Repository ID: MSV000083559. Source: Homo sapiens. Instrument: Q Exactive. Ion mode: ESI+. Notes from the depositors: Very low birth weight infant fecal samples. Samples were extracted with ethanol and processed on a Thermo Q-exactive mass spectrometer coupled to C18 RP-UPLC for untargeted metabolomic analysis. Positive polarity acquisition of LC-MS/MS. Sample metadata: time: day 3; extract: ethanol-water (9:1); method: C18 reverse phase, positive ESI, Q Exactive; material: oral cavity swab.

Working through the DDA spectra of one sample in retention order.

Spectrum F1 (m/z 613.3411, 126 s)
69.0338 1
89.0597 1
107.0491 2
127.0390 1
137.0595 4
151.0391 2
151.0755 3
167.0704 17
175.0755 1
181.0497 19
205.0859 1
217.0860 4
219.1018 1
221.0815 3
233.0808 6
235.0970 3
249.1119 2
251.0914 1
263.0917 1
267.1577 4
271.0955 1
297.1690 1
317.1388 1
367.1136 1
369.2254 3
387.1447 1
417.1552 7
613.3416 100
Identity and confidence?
C26H54O14, seen as [M+Na]+; assigned to HO-PEG13-OH, OCCOCCOCCOCCOCCOCCOCCOCCOCCOCCOCCOCCOCCO. This ion alone may not settle the call. Estimated probability 0.91.
Peaks:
- 69.0338 = C4H5O+
- 89.0597 = C4H9O2+ (*CCOCCO)
- 107.0491 = C7H7O+
- 127.0390 = C6H7O3+
- 137.0595 = C8H9O2+
- 151.0391 = C8H7O3+
- 151.0755 = C9H11O2+
- 167.0704 = C9H11O3+
- 175.0755 = C11H11O2+
- 181.0497 = C9H9O4+
- 205.0859 = C12H13O3+
- 217.0860 = C13H13O3+
- 219.1018 = C13H15O3+
- 221.0815 = C12H13O4+
- 233.0808 = C13H13O4+
- 235.0970 = C13H15O4+
- 263.0917 = C14H15O5+
- 613.3416 = C26H54NaO14+ precursor

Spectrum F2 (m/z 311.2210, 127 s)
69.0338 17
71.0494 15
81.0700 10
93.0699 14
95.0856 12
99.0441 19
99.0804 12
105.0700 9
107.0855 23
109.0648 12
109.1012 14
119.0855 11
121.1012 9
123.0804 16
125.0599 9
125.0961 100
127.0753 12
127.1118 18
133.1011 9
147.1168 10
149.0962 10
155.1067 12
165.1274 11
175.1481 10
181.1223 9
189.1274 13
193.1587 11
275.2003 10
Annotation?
Composition C18H31O4+; not identified further. Estimated probability 1.00.
Peaks:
- 69.0338 = C4H5O+
- 71.0494 = C4H7O+
- 81.0700 = C6H9+
- 93.0699 = C7H9+
- 95.0856 = C7H11+
- 99.0441 = C5H7O2+
- 99.0804 = C6H11O+
- 105.0700 = C8H9+
- 107.0855 = C8H11+
- 109.0648 = C7H9O+
- 109.1012 = C8H13+
- 119.0855 = C9H11+
- 121.1012 = C9H13+
- 125.0599 = C7H9O2+
- 125.0961 = C8H13O+
- 127.0753 = C7H11O2+
- 127.1118 = C8H15O+
- 133.1011 = C10H13+
- 147.1168 = C11H15+
- 149.0962 = C10H13O+
- 155.1067 = C9H15O2+
- 165.1274 = C11H17O+
- 175.1481 = C13H19+
- 181.1223 = C11H17O2+
- 193.1587 = C13H21O+
- 275.2003 = C18H27O2+

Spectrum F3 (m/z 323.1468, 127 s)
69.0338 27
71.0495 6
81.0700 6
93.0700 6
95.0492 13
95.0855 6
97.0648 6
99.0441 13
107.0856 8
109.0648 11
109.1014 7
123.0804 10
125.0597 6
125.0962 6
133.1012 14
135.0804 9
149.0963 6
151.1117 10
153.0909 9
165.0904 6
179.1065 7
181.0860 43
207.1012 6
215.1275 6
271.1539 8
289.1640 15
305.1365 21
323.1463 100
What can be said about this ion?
C15H24NaO6+; most likely C15H24O6 as [M+Na]+. No structure assigned. Estimated probability 0.92.
Peaks:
- 69.0338 = C4H5O+
- 71.0495 = C4H7O+
- 81.0700 = C6H9+
- 93.0700 = C7H9+
- 95.0492 = C6H7O+
- 95.0855 = C7H11+
- 97.0648 = C6H9O+
- 99.0441 = C5H7O2+
- 107.0856 = C8H11+
- 109.0648 = C7H9O+
- 109.1014 = C8H13+
- 125.0597 = C7H9O2+
- 125.0962 = C8H13O+
- 133.1012 = C10H13+
- 135.0804 = C9H11O+
- 149.0963 = C10H13O+
- 151.1117 = C10H15O+
- 153.0909 = C9H13O2+
- 165.0904 = C10H13O2+
- 179.1065 = C11H15O2+
- 181.0860 = C10H13O3+
- 305.1365 = C15H22NaO5+
- 323.1463 = C15H24NaO6+ precursor

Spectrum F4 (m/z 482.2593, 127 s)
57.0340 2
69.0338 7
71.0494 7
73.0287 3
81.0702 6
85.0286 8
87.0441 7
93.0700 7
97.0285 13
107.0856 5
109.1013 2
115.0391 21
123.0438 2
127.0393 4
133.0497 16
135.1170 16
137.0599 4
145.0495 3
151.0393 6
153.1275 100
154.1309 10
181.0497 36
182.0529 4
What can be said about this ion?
C21H40NO11+; most likely C21H36O11 as [M+NH4]+. No structure assigned. Estimated probability 0.99.
Candidates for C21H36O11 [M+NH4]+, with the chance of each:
- C=CC1(C)CCC(C(C)(C)OC2OC(COC3OCC(O)(CO)C3O)C(O)C(O)C2O)O1, p=0.13
- CC1(C)C2CCC(O)(COC3OC(COC4OCC(O)(CO)C4O)C(O)C(O)C3O)C1C2, p=0.04
- CC1(C)OC2(C)CCC1CC2OC1OC(COC2OCC(O)(CO)C2O)C(O)C(O)C1O, p=0.04
- Linalool oxide D 3-[apiosyl-(1->6)-glucoside], C=CC1(C)CCC(OC2OC(COC3OCC(O)(CO)C3O)C(O)C(O)C2O)C(C)(C)O1, p=0.04
- not listed, p=0.75
Peaks:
- 69.0338 = C4H5O+
- 71.0494 = C4H7O+
- 81.0702 = C6H9+
- 85.0286 = C4H5O2+
- 87.0441 = C4H7O2+
- 93.0700 = C7H9+
- 97.0285 = C5H5O2+
- 107.0856 = C8H11+
- 115.0391 = C5H7O3+
- 133.0497 = C5H9O4+
- 135.1170 = C10H15+
- 137.0599 = C8H9O2+
- 151.0393 = C8H7O3+
- 153.1275 = C10H17O+
- 181.0497 = C9H9O4+

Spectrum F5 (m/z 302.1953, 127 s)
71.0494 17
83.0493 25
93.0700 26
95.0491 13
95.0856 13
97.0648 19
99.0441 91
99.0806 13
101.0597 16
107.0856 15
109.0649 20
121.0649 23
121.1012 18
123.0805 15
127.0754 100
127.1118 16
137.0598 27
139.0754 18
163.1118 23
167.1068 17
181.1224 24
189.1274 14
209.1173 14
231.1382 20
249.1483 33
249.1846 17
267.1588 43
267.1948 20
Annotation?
C15H28NO5+; most likely C15H24O5 as [M+NH4]+. No structure assigned. Estimated probability 0.93.
Peaks:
- 71.0494 = C4H7O+
- 83.0493 = C5H7O+
- 93.0700 = C7H9+
- 95.0491 = C6H7O+
- 95.0856 = C7H11+
- 97.0648 = C6H9O+
- 99.0441 = C5H7O2+
- 99.0806 = C6H11O+
- 101.0597 = C5H9O2+
- 107.0856 = C8H11+
- 109.0649 = C7H9O+
- 121.0649 = C8H9O+
- 121.1012 = C9H13+
- 127.0754 = C7H11O2+
- 127.1118 = C8H15O+
- 137.0598 = C8H9O2+
- 139.0754 = C8H11O2+
- 163.1118 = C11H15O+
- 167.1068 = C10H15O2+
- 181.1224 = C11H17O2+
- 189.1274 = C13H17O+
- 209.1173 = C12H17O3+
- 231.1382 = C15H19O2+
- 249.1483 = C15H21O3+
- 267.1588 = C15H23O4+

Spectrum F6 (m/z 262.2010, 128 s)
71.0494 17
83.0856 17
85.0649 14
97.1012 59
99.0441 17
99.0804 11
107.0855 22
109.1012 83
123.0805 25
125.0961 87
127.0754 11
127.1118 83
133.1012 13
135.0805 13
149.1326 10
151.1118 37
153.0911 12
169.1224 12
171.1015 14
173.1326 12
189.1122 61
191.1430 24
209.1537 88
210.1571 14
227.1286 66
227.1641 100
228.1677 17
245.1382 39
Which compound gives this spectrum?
C13H28NO4+; most likely C13H24O4 as [M+NH4]+. No structure assigned. Estimated probability 0.96.
Peaks:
- 71.0494 = C4H7O+
- 83.0856 = C6H11+
- 85.0649 = C5H9O+
- 97.1012 = C7H13+
- 99.0441 = C5H7O2+
- 99.0804 = C6H11O+
- 107.0855 = C8H11+
- 109.1012 = C8H13+
- 125.0961 = C8H13O+
- 127.0754 = C7H11O2+
- 127.1118 = C8H15O+
- 133.1012 = C10H13+
- 135.0805 = C9H11O+
- 149.1326 = C11H17+
- 151.1118 = C10H15O+
- 169.1224 = C10H17O2+
- 173.1326 = C13H17+
- 189.1122 = C9H17O4+
- 191.1430 = C13H19O+
- 209.1537 = C13H21O2+
- 227.1641 = C13H23O3+

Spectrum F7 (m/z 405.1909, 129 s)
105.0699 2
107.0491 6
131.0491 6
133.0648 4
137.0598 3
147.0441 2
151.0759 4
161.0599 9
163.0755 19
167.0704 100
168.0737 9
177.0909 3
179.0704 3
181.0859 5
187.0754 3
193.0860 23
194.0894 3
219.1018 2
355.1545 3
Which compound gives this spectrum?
Composition C22H29O7+; not identified further. Estimated probability 1.00.
Peaks:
- 107.0491 = C7H7O+
- 131.0491 = C9H7O+
- 133.0648 = C9H9O+
- 161.0599 = C10H9O2+
- 163.0755 = C10H11O2+
- 167.0704 = C9H11O3+
- 181.0859 = C10H13O3+
- 193.0860 = C11H13O3+

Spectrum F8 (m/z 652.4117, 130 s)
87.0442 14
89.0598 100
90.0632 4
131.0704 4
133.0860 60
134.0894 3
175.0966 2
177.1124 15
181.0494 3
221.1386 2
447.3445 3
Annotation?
Formula C28H58O15, ion [M+NH4]+. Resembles HO-PEG14-OH (OCCOCCOCCOCCOCCOCCOCCOCCOCCOCCOCCOCCOCCOCCO) but not peak for peak; possibly an isomer.
Peaks:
- 87.0442 = C4H7O2+
- 89.0598 = C4H9O2+
- 131.0704 = C6H11O3+
- 133.0860 = C6H13O3+
- 175.0966 = C8H15O4+
- 177.1124 = C8H17O4+
- 221.1386 = C10H21O5+

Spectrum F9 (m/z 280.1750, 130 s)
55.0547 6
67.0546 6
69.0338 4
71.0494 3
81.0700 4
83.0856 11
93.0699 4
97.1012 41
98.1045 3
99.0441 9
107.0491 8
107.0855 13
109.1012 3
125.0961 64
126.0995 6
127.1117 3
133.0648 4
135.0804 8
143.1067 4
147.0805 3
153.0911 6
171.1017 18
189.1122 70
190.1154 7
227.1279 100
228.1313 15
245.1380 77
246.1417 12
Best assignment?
C12H26NO6+; most likely C12H22O6 as [M+NH4]+. No structure assigned. Estimated probability 1.00.
Peaks:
- 55.0547 = C4H7+
- 67.0546 = C5H7+
- 69.0338 = C4H5O+
- 83.0856 = C6H11+
- 93.0699 = C7H9+
- 97.1012 = C7H13+
- 99.0441 = C5H7O2+
- 107.0491 = C7H7O+
- 107.0855 = C8H11+
- 125.0961 = C8H13O+
- 133.0648 = C9H9O+
- 135.0804 = C9H11O+
- 143.1067 = C8H15O2+
- 153.0911 = C9H13O2+
- 171.1017 = C9H15O3+
- 189.1122 = C9H17O4+
- 227.1279 = C12H19O4+
- 245.1380 = C12H21O5+

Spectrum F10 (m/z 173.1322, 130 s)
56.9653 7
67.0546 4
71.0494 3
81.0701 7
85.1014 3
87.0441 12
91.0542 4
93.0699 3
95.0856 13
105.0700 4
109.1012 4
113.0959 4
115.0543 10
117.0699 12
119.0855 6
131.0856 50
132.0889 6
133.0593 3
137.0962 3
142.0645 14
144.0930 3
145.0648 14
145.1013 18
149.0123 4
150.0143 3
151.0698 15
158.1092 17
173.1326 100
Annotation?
Composition C13H17+; not identified further. Estimated probability 0.99.
Peaks:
- 67.0546 = C5H7+
- 81.0701 = C6H9+
- 85.1014 = C6H13+
- 91.0542 = C7H7+
- 93.0699 = C7H9+
- 95.0856 = C7H11+
- 105.0700 = C8H9+
- 109.1012 = C8H13+
- 115.0543 = C9H7+
- 117.0699 = C9H9+
- 119.0855 = C9H11+
- 131.0856 = C10H11+
- 145.1013 = C11H13+
- 173.1326 = C13H17+ precursor

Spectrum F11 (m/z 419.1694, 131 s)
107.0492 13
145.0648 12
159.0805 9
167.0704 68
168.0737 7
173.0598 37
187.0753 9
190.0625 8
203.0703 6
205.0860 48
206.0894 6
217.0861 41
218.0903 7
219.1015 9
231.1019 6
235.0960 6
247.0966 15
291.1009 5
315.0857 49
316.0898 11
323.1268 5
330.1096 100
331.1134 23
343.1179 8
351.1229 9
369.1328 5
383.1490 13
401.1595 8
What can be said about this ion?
Level 3: C22H26O8 | [M+H]+ | syringaresinol or isomer | COc1cc(C2OCC3C(c4cc(OC)c(O)c(OC)c4)OCC23)cc(OC)c1O.
Peaks:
- 107.0492 = C7H7O+
- 145.0648 = C10H9O+
- 167.0704 = C9H11O3+
- 173.0598 = C11H9O2+
- 187.0753 = C12H11O2+
- 203.0703 = C12H11O3+
- 205.0860 = C12H13O3+
- 217.0861 = C13H13O3+
- 219.1015 = C13H15O3+
- 235.0960 = C13H15O4+
- 247.0966 = C14H15O4+
- 291.1009 = C19H15O3+
- 315.0857 = C17H15O6+
- 343.1179 = C19H19O6+
- 351.1229 = C21H19O5+

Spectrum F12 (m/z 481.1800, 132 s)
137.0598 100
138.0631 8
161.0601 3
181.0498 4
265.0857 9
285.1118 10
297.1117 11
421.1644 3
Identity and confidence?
Unknown.

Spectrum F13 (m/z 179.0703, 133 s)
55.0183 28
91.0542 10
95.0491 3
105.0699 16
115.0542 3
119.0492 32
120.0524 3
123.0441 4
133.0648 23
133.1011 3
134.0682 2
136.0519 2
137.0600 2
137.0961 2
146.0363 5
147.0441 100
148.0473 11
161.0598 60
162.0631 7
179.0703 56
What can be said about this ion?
C10H10O3, seen as [M+H]+. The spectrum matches Coniferyl aldehyde, COc1cc(C=CC=O)ccc1O (MSI level 2).
Peaks:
- 55.0183 = C3H3O+
- 91.0542 = C7H7+ benzyl/tropylium
- 95.0491 = C6H7O+
- 105.0699 = C8H9+
- 115.0542 = C9H7+
- 119.0492 = C8H7O+
- 123.0441 = C7H7O2+ (*c1ccc(O)c(OC)c1)
- 133.0648 = C9H9O+
- 137.0600 = C8H9O2+
- 147.0441 = C9H7O2+ coumaroyl acylium
- 161.0598 = C10H9O2+
- 179.0703 = C10H11O3+ precursor

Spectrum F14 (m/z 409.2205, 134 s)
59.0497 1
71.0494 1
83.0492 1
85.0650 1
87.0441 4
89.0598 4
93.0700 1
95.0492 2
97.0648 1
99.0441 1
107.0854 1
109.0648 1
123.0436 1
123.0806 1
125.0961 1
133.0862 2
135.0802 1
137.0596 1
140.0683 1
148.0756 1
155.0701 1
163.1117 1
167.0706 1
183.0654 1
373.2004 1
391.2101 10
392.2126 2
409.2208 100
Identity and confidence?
C20H34NaO7+; most likely C20H34O7 as [M+Na]+. No structure assigned. Estimated probability 0.90.
Peaks:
- 59.0497 = C3H7O+
- 71.0494 = C4H7O+
- 83.0492 = C5H7O+
- 85.0650 = C5H9O+
- 87.0441 = C4H7O2+
- 89.0598 = C4H9O2+
- 93.0700 = C7H9+
- 95.0492 = C6H7O+
- 97.0648 = C6H9O+
- 99.0441 = C5H7O2+
- 107.0854 = C8H11+
- 109.0648 = C7H9O+
- 123.0436 = C7H7O2+
- 125.0961 = C8H13O+
- 133.0862 = C6H13O3+
- 135.0802 = C9H11O+
- 137.0596 = C8H9O2+
- 155.0701 = C8H11O3+
- 163.1117 = C11H15O+
- 167.0706 = C9H11O3+
- 183.0654 = C9H11O4+
- 391.2101 = C20H32NaO6+
- 409.2208 = C20H34NaO7+ precursor

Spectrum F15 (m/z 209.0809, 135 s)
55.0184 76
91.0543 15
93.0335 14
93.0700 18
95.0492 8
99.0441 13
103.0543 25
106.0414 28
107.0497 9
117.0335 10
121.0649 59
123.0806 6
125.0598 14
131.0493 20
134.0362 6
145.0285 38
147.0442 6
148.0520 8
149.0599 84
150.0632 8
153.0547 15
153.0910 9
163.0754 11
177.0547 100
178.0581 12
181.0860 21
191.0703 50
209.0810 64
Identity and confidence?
Formula C11H12O4, ion [M+H]+. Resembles Sinapaldehyde (COc1cc(C=CC=O)cc(OC)c1O) but not peak for peak; possibly an isomer.
Peaks:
- 55.0184 = C3H3O+
- 91.0543 = C7H7+
- 93.0700 = C7H9+
- 103.0543 = C8H7+
- 107.0497 = C7H7O+
- 117.0335 = C8H5O+
- 121.0649 = C8H9O+
- 131.0493 = C9H7O+
- 145.0285 = C9H5O2+
- 147.0442 = C9H7O2+
- 149.0599 = C9H9O2+
- 153.0547 = C8H9O3+
- 177.0547 = C10H9O3+
- 191.0703 = C11H11O3+
- 209.0810 = C11H13O4+ precursor

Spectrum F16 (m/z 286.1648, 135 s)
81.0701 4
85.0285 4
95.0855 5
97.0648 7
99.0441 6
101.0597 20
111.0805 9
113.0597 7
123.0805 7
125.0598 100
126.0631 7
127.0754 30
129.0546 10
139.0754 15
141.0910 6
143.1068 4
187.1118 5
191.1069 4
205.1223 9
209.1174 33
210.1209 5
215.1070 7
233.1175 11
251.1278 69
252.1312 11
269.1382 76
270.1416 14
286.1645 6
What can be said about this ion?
C14H24NO5+; most likely C14H20O5 as [M+NH4]+. No structure assigned. Estimated probability 0.98.
Candidates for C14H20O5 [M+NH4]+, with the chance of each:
- CC1(C2CCC(C3(C)CCC(=O)O3)O2)CCC(=O)O1, p=0.47
- not listed, p=0.53
Peaks:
- 95.0855 = C7H11+
- 97.0648 = C6H9O+
- 99.0441 = C5H7O2+
- 101.0597 = C5H9O2+
- 111.0805 = C7H11O+
- 113.0597 = C6H9O2+
- 125.0598 = C7H9O2+
- 127.0754 = C7H11O2+
- 129.0546 = C6H9O3+
- 139.0754 = C8H11O2+
- 141.0910 = C8H13O2+
- 187.1118 = C13H15O+
- 191.1069 = C12H15O2+
- 205.1223 = C13H17O2+
- 209.1174 = C12H17O3+
- 215.1070 = C14H15O2+
- 233.1175 = C14H17O3+
- 251.1278 = C14H19O4+
- 269.1382 = C14H21O5+
- 286.1645 = C14H24NO5+ precursor

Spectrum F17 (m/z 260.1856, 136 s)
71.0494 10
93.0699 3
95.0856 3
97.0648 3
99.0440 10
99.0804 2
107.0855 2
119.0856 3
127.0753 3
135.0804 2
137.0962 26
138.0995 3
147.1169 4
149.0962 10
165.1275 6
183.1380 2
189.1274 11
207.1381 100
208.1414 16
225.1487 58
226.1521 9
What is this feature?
C13H26NO4+; most likely C13H22O4 as [M+NH4]+. No structure assigned. Estimated probability 0.99.
Peaks:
- 71.0494 = C4H7O+
- 99.0440 = C5H7O2+
- 137.0962 = C9H13O+
- 147.1169 = C11H15+
- 149.0962 = C10H13O+
- 165.1275 = C11H17O+
- 189.1274 = C13H17O+
- 207.1381 = C13H19O2+
- 225.1487 = C13H21O3+

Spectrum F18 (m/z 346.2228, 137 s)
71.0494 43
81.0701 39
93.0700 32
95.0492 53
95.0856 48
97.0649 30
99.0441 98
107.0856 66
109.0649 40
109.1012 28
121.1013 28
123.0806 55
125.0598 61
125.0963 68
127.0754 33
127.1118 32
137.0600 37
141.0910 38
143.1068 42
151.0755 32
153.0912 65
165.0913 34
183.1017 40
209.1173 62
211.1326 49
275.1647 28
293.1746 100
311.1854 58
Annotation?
C17H32NO6+; most likely C17H28O6 as [M+NH4]+. No structure assigned. Estimated probability 0.97.
Peaks:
- 71.0494 = C4H7O+
- 81.0701 = C6H9+
- 93.0700 = C7H9+
- 95.0492 = C6H7O+
- 95.0856 = C7H11+
- 97.0649 = C6H9O+
- 99.0441 = C5H7O2+
- 107.0856 = C8H11+
- 109.0649 = C7H9O+
- 109.1012 = C8H13+
- 121.1013 = C9H13+
- 125.0598 = C7H9O2+
- 125.0963 = C8H13O+
- 127.0754 = C7H11O2+
- 127.1118 = C8H15O+
- 137.0600 = C8H9O2+
- 141.0910 = C8H13O2+
- 143.1068 = C8H15O2+
- 151.0755 = C9H11O2+
- 153.0912 = C9H13O2+
- 165.0913 = C10H13O2+
- 183.1017 = C10H15O3+
- 211.1326 = C12H19O3+
- 275.1647 = C17H23O3+
- 293.1746 = C17H25O4+
- 311.1854 = C17H27O5+

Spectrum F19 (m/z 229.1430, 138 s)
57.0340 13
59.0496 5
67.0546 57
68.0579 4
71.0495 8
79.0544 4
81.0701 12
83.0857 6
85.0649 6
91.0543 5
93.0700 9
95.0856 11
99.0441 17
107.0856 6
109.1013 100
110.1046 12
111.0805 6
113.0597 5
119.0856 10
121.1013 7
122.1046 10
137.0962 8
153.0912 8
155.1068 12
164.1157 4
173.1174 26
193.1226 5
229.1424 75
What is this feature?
C12H21O4+; most likely C12H20O4 as [M+H]+. No structure assigned. Estimated probability 0.94.
Peaks:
- 57.0340 = C3H5O+
- 59.0496 = C3H7O+
- 67.0546 = C5H7+
- 71.0495 = C4H7O+
- 79.0544 = C6H7+
- 81.0701 = C6H9+
- 83.0857 = C6H11+
- 85.0649 = C5H9O+
- 91.0543 = C7H7+
- 93.0700 = C7H9+
- 95.0856 = C7H11+
- 99.0441 = C5H7O2+
- 107.0856 = C8H11+
- 109.1013 = C8H13+
- 111.0805 = C7H11O+
- 113.0597 = C6H9O2+
- 119.0856 = C9H11+
- 121.1013 = C9H13+
- 137.0962 = C9H13O+
- 153.0912 = C9H13O2+
- 155.1068 = C9H15O2+
- 173.1174 = C9H17O3+
- 193.1226 = C12H17O2+
- 229.1424 = C12H21O4+ precursor

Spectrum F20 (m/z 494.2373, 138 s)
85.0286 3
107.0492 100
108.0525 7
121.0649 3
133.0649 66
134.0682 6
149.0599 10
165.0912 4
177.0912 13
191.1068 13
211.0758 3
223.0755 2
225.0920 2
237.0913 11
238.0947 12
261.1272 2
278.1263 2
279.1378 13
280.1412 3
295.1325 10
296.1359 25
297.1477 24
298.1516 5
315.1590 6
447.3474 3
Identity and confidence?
Composition C25H36NO9+; not identified further. Estimated probability 1.00.
Peaks:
- 107.0492 = C7H7O+
- 133.0649 = C9H9O+
- 149.0599 = C9H9O2+
- 165.0912 = C10H13O2+
- 177.0912 = C11H13O2+
- 191.1068 = C12H15O2+
- 237.0913 = C16H13O2+
- 296.1359 = C11H22NO8+
- 297.1477 = C19H21O3+
- 315.1590 = C19H23O4+
